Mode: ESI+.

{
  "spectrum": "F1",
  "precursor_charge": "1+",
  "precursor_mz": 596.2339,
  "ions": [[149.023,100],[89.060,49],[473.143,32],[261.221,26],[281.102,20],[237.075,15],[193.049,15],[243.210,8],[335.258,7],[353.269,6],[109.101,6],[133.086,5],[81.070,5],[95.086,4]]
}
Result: Ion C28H38NO13+, likely [M+NH4]+ of C28H34O13; structure open. (p = 0.96). tR 6.2 min.
Peak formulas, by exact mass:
  281.102 C14H17O6+
  261.221 C18H29O+
  243.210 C18H27+
  237.075 C12H13O5+
  193.049 C10H9O4+
  149.023 C8H5O3+
  133.086 C6H13O3+
  109.101 C8H13+
  95.086 C7H11+
  89.060 C4H9O2+
  81.070 C6H9+
Possible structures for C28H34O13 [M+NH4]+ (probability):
  O=C(OCCOCCO)c1ccccc1C(=O)OCCOCCOC(=O)c1ccccc1C(=O)OCCOCCO (0.27)
  none of these (0.73)

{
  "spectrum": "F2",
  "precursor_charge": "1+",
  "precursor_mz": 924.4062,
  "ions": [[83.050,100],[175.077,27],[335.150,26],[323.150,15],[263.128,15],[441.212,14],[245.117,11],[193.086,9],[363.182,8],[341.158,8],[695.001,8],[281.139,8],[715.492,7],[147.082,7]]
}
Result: No confident match or formula. tR 6.3 min.

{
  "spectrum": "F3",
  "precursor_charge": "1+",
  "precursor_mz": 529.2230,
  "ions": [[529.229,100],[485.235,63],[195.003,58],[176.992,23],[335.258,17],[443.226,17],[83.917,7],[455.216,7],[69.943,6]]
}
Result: Unassigned. tR 6.4 min.

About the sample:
Sample origin: Senecio
Mass spectrometer: Orbitrap Fusion
Material: leaf
Setting: botanical garden, adult live plants
Dataset: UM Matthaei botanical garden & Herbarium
